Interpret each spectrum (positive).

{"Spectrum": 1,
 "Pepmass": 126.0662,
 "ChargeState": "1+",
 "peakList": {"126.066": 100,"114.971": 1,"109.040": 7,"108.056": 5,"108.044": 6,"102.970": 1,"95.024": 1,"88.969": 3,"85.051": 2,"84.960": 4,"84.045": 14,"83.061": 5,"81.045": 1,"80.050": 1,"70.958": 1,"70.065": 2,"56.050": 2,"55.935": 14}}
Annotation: Likely formula C5H7N3O ([M+H]+, ion C5H8N3O+). Likely class: Diazines. RT = 21 s.
Peak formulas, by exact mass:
56.050 C3H6N+ (C2H2N2O lost)
70.065 C4H8N+ (CN2O lost)
81.045 C4H5N2+ (CH3NO lost)
83.061 C4H7N2+ (HNCO lost)
84.045 C4H6NO+ (CH2N2 lost)
95.024 C4H3N2O+ (CH5N lost)
108.056 C5H6N3+ (H2O lost)
109.040 C5H5N2O+ (NH3 lost)
126.066 C5H8N3O+ (precursor)
Structure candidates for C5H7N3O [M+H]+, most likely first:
1-Methylcytosine, Cn1ccc(N)nc1=O (21%)
3-Methylcytosine, Cn1c(N)ccnc1=O (10%)
2-amino-1-methylpyrimidin-4-one, Cn1ccc(=O)nc1N (10%)
2-amino-4-hydroxy-6-methylpyrimidine, Cc1cc(O)nc(N)n1 (7%)
something else (52%)

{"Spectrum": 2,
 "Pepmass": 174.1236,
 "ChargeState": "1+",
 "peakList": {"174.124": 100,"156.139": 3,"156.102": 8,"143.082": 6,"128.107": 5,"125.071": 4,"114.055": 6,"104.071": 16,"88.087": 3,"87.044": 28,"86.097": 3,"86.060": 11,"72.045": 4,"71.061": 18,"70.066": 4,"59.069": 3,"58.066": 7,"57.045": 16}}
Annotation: Likely formula C7H15N3O2 ([M+H]+, ion C7H16N3O2+). Likely class: Carboxylic acids and derivatives. RT = 23 s.
Peak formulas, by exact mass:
57.045 C2H5N2+
58.066 C3H8N+
70.066 C4H8N+
71.061 C3H7N2+
72.045 C3H6NO+
86.060 C4H8NO+ (C3H8N2O lost)
86.097 C5H12N+ (C2H4N2O2 lost)
87.044 C4H7O2+ (C3H9N3 lost)
88.087 C3H10N3+ (C4H6O2 lost)
104.071 C4H10NO2+ (C3H6N2 lost)
114.055 C5H8NO2+ (C2H8N2 lost)
125.071 C6H9N2O+ (CH7NO lost)
143.082 C6H11N2O2+ (CH5N lost)
174.124 C7H16N3O2+ (precursor)
Structure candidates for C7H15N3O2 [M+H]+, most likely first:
CN=C(NC)NCCCC(=O)O (in silico) (22%)
something else (78%)

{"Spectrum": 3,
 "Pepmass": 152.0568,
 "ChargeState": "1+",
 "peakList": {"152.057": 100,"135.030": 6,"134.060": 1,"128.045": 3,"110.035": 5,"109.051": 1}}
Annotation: The ion is C5H6N5O+. Likely class: Imidazopyrimidines. RT = 24 s.
Peak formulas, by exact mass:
109.051 C4H5N4+ (HNCO lost)
110.035 C4H4N3O+ (CH2N2 lost)
135.030 C5H3N4O+ (NH3 lost)
152.057 C5H6N5O+ (precursor)

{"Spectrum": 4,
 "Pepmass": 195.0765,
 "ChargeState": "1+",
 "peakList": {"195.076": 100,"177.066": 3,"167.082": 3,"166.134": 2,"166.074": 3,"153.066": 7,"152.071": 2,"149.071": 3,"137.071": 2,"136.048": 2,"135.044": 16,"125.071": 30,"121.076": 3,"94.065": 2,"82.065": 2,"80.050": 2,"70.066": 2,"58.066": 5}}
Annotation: Likely formula C9H10N2O3 ([M+H]+, ion C9H11N2O3+). RT = 24 s.
Peak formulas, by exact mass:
58.066 C3H8N+
70.066 C4H8N+
80.050 C5H6N+
82.065 C5H8N+
94.065 C6H8N+
121.076 C7H9N2+ (C2H2O3 lost)
125.071 C6H9N2O+ (C3H2O2 lost)
135.044 C8H7O2+ (CH4N2O lost)
137.071 C7H9N2O+ (C2H2O2 lost)
149.071 C8H9N2O+ (CH2O2 lost)
152.071 C8H10NO2+ (HNCO lost)
153.066 C7H9N2O2+ (C2H2O lost)
167.082 C8H11N2O2+ (CO lost)
177.066 C9H9N2O2+ (H2O lost)
195.076 C9H11N2O3+ (precursor)

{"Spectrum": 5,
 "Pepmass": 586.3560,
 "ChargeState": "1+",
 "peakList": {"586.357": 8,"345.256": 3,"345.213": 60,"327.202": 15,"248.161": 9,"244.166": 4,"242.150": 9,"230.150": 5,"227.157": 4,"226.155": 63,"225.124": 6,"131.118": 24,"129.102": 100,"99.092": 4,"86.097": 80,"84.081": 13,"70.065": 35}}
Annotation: Likely formula C26H47N7O8 ([M+H]+, ion C26H48N7O8+). RT = 25 s.
Peak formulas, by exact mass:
70.065 C4H8N+
84.081 C5H10N+
86.097 C5H12N+
129.102 C6H13N2O+
131.118 C6H15N2O+
225.124 C11H17N2O3+
226.155 C11H20N3O2+
230.150 C10H20N3O3+
242.150 C11H20N3O3+
248.161 C10H22N3O4+
345.213 C15H29N4O5+
586.357 C26H48N7O8+ (precursor)

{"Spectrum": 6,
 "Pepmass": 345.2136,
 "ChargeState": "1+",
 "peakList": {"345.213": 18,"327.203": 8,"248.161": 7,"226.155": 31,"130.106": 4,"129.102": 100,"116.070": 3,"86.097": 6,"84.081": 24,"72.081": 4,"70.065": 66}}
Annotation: Likely formula C15H28N4O5 ([M+H]+, ion C15H29N4O5+). Likely class: Polypeptides. RT = 27 s.
Peak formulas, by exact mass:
70.065 C4H8N+
72.081 C4H10N+
84.081 C5H10N+
86.097 C5H12N+
129.102 C6H13N2O+
226.155 C11H20N3O2+
248.161 C10H22N3O4+ (C5H7NO lost)
327.203 C15H27N4O4+ (H2O lost)
345.213 C15H29N4O5+ (precursor)
Structure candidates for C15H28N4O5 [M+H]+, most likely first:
Pro-Lys-Thr, CC(O)C(NC(=O)C(CCCCN)NC(=O)C1CCCN1)C(=O)O (46%)
something else (54%)

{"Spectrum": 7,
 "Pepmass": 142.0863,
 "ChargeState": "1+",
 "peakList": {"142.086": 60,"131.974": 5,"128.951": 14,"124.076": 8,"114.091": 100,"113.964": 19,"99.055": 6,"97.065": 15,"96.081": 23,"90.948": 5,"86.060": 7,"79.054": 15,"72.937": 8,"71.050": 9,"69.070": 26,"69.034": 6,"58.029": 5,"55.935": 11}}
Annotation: The ion is C7H12NO2+. RT = 27 s.
Peak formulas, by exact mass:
58.029 C2H4NO+ (C5H8O lost)
69.034 C4H5O+ (C3H7NO lost)
69.070 C5H9+ (C2H3NO2 lost)
71.050 C4H7O+ (C3H5NO lost)
79.054 C6H7+ (CH5NO2 lost)
86.060 C4H8NO+ (C3H4O lost)
96.081 C6H10N+ (CH2O2 lost)
97.065 C6H9O+ (CH3NO lost)
114.091 C6H12NO+ (CO lost)
124.076 C7H10NO+ (H2O lost)
142.086 C7H12NO2+ (precursor)

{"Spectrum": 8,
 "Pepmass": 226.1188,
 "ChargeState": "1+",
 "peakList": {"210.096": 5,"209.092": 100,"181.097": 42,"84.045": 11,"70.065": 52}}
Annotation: Likely formula C10H15N3O3 ([M+H]+, ion C10H16N3O3+). Likely class: Carboxylic acids and derivatives. RT = 27 s.
Peak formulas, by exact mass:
70.065 C4H8N+
84.045 C4H6NO+
181.097 C9H13N2O2+ (CH3NO lost)
209.092 C10H13N2O3+ (NH3 lost)
Structure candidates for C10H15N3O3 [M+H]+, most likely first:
NC(=O)CCC1NC(=O)C2CCCN2C1=O (in silico) (20%)
NC(=O)C1CCC(=O)N2CCCC2C(=O)N1 (4%)
NC(=O)C1CCCN1C(=O)C1CCC(=O)N1 (3%)
something else (73%)

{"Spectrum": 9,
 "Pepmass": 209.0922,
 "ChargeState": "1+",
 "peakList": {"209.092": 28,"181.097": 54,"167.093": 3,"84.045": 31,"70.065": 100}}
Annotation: The ion is C10H13N2O3+. Likely class: Carboxylic acids and derivatives. RT = 27 s.
Peak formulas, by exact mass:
70.065 C4H8N+
84.045 C4H6NO+
181.097 C9H13N2O2+ (CO lost)
209.092 C10H13N2O3+ (precursor)

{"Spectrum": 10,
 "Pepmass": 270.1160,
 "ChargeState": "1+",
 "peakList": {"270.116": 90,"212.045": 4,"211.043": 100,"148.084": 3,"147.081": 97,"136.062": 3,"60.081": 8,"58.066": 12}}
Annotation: The ion is C13H20NO3S+. RT = 30 s.
Peak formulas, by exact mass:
58.066 C3H8N+
60.081 C3H10N+
147.081 C10H11O+
211.043 C10H11O3S+ (C3H9N lost)
270.116 C13H20NO3S+ (precursor)

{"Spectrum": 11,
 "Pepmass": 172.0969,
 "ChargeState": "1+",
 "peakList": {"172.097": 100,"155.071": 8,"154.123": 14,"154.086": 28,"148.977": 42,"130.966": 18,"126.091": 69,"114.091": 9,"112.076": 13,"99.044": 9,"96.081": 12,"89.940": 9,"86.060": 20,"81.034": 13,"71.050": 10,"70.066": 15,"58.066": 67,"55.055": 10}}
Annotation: The ion is C8H14NO3+. RT = 31 s.
Peak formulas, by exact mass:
55.055 C4H7+
58.066 C3H8N+
70.066 C4H8N+
71.050 C4H7O+
81.034 C5H5O+ (C3H9NO2 lost)
86.060 C4H8NO+ (C4H6O2 lost)
96.081 C6H10N+ (C2H4O3 lost)
99.044 C5H7O2+ (C3H7NO lost)
112.076 C6H10NO+ (C2H4O2 lost)
114.091 C6H12NO+ (C2H2O2 lost)
126.091 C7H12NO+ (CH2O2 lost)
154.086 C8H12NO2+ (H2O lost)
155.071 C8H11O3+ (NH3 lost)
172.097 C8H14NO3+ (precursor)

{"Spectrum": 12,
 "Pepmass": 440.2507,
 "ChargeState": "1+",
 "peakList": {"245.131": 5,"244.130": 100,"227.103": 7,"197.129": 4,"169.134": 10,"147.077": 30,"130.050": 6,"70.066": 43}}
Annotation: Likely formula C20H33N5O6 ([M+H]+, ion C20H34N5O6+). Likely class: Polypeptides. RT = 32 s.
Peak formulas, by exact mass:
70.066 C4H8N+
130.050 C5H8NO3+
147.077 C5H11N2O3+
169.134 C9H17N2O+
197.129 C10H17N2O2+
227.103 C10H15N2O4+
244.130 C10H18N3O4+
Structure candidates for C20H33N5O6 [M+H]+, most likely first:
CC(C)C(NC(=O)C1CCCN1)C(=O)N1CCCC1C(=O)NC(CCC(N)=O)C(=O)O (in silico) (22%)
something else (78%)

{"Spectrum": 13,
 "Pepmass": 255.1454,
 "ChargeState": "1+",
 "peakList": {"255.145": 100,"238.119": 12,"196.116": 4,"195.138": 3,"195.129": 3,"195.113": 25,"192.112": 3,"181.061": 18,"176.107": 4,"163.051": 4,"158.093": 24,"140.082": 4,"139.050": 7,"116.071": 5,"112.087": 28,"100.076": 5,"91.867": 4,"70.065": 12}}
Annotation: Likely formula C11H18N4O3 ([M+H]+, ion C11H19N4O3+). RT = 32 s.
Peak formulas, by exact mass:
70.065 C4H8N+
100.076 C5H10NO+
112.087 C5H10N3+
116.071 C5H10NO2+
139.050 C6H7N2O2+
140.082 C6H10N3O+
158.093 C6H12N3O2+ (C5H7NO lost)
163.051 C8H7N2O2+ (C3H12N2O lost)
181.061 C8H9N2O3+ (C3H10N2 lost)
195.113 C10H15N2O2+ (CH4N2O lost)
238.119 C11H16N3O3+ (NH3 lost)
255.145 C11H19N4O3+ (precursor)

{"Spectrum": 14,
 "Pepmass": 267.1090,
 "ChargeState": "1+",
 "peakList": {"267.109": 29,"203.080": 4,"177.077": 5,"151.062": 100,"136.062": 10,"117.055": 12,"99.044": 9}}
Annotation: Likely formula C11H14N4O4 ([M+H]+, ion C11H15N4O4+). RT = 33 s.
Peak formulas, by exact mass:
99.044 C5H7O2+
117.055 C5H9O3+
151.062 C6H7N4O+
177.077 C8H9N4O+ (C3H6O3 lost)
267.109 C11H15N4O4+ (precursor)
Structure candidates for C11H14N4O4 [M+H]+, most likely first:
Nc1nc2c(ccn2C2CC(O)C(CO)O2)c(=O)[nH]1 (23%)
something else (77%)

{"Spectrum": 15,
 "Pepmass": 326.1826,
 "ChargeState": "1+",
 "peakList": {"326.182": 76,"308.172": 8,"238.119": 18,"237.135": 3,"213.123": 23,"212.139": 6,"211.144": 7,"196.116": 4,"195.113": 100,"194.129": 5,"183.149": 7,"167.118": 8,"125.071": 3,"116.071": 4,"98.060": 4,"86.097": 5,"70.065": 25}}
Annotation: Best ion formula, uncertain: C14H24N5O4+. RT = 33 s.
Peak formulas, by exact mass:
70.065 C4H8N+
86.097 C5H12N+
116.071 C5H10NO2+
167.118 C9H15N2O+
183.149 C10H19N2O+
194.129 C10H16N3O+
195.113 C10H15N2O2+
211.144 C11H19N2O2+
212.139 C10H18N3O2+
213.123 C10H17N2O3+
238.119 C11H16N3O3+ (C3H8N2O lost)
308.172 C14H22N5O3+ (H2O lost)
326.182 C14H24N5O4+ (precursor)

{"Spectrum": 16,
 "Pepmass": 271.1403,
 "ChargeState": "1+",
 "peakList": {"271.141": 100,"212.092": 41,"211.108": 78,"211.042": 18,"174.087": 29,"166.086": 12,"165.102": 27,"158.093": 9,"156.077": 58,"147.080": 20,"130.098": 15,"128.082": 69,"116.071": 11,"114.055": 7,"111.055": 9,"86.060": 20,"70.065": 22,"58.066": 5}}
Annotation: Likely formula C11H18N4O4 ([M+H]+, ion C11H19N4O4+). Likely class: Carboxylic acids and derivatives. RT = 34 s.
Peak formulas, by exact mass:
58.066 C3H8N+
70.065 C4H8N+
86.060 C4H8NO+
111.055 C5H7N2O+
114.055 C5H8NO2+
116.071 C5H10NO2+
128.082 C5H10N3O+
130.098 C5H12N3O+
156.077 C6H10N3O2+
158.093 C6H12N3O2+
165.102 C9H13N2O+
166.086 C9H12NO2+
174.087 C6H12N3O3+ (C5H7NO lost)
211.108 C10H15N2O3+ (CH4N2O lost)
212.092 C10H14NO4+ (CH5N3 lost)
271.141 C11H19N4O4+ (precursor)
Structure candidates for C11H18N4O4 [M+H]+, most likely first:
N=C(N)NCCCC(=O)C(=O)N1CCCC1C(=O)O (in silico) (19%)
something else (81%)

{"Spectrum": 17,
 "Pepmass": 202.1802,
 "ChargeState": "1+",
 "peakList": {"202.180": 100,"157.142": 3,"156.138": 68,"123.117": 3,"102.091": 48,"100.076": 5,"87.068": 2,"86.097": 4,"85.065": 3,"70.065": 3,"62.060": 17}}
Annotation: The ion is C11H24NO2+. RT = 35 s.
Peak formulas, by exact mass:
62.060 C2H8NO+
70.065 C4H8N+
85.065 C5H9O+
86.097 C5H12N+
100.076 C5H10NO+
102.091 C5H12NO+
123.117 C9H15+ (C2H9NO2 lost)
156.138 C9H18NO+ (C2H6O lost)
202.180 C11H24NO2+ (precursor)

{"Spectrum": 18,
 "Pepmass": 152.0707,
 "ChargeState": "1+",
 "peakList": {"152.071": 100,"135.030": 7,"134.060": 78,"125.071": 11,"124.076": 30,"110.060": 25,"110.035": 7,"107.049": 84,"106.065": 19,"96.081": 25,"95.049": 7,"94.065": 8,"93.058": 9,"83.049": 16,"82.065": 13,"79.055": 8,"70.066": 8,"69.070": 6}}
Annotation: The ion is C8H10NO2+. RT = 36 s.
Peak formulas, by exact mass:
69.070 C5H9+ (C3HNO2 lost)
70.066 C4H8N+ (C4H2O2 lost)
79.055 C6H7+ (C2H3NO2 lost)
82.065 C5H8N+ (C3H2O2 lost)
83.049 C5H7O+ (C3H3NO lost)
93.058 C6H7N+•
94.065 C6H8N+ (C2H2O2 lost)
95.049 C6H7O+ (C2H3NO lost)
96.081 C6H10N+ (C2O2 lost)
106.065 C7H8N+ (CH2O2 lost)
107.049 C7H7O+ (CH3NO lost)
110.060 C6H8NO+ (C2H2O lost)
124.076 C7H10NO+ (CO lost)
134.060 C8H8NO+ (H2O lost)
152.071 C8H10NO2+ (precursor)

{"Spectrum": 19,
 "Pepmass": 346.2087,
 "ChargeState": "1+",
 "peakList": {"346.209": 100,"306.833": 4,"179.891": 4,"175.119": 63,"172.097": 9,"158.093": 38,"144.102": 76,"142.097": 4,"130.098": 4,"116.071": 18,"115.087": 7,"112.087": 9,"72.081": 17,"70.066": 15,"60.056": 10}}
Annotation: Likely formula C14H27N5O5 ([M+H]+, ion C14H28N5O5+). RT = 36 s.
Peak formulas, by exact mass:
70.066 C4H8N+
72.081 C4H10N+
112.087 C5H10N3+
115.087 C5H11N2O+
116.071 C5H10NO2+
130.098 C5H12N3O+
142.097 C6H12N3O+
144.102 C7H14NO2+
158.093 C6H12N3O2+
172.097 C8H14NO3+
175.119 C6H15N4O2+
346.209 C14H28N5O5+ (precursor)

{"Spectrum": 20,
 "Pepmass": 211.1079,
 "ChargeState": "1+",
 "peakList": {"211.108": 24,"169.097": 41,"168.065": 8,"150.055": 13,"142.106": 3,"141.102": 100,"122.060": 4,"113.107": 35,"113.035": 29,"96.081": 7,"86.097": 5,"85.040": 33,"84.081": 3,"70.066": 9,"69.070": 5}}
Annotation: The ion is C10H15N2O3+. Likely class: Carboxylic acids and derivatives. RT = 38 s.
Peak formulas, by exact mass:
69.070 C5H9+
70.066 C4H8N+
85.040 C3H5N2O+
86.097 C5H12N+
96.081 C6H10N+
113.035 C4H5N2O2+ (C6H10O lost)
113.107 C6H13N2+ (C4H2O3 lost)
141.102 C7H13N2O+ (C3H2O2 lost)
150.055 C8H8NO2+ (C2H7NO lost)
168.065 C8H10NO3+ (C2H5N lost)
169.097 C8H13N2O2+ (C2H2O lost)
211.108 C10H15N2O3+ (precursor)
Structure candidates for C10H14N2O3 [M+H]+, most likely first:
1-acetyl-3-(2-methylpropylidene)piperazine-2,5-dione, CC(=O)N1CC(=O)NC(=CC(C)C)C1=O (16%)
something else (84%)

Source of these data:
Sample origin: Pseudomonas psychrophila
Acquired on: Q Exactive
Preparation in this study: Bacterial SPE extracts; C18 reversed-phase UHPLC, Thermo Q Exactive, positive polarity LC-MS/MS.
Treatment: 3 mM iron added
Dose: 3 mM
Method: C18 RP, positive, Q Exactive
Data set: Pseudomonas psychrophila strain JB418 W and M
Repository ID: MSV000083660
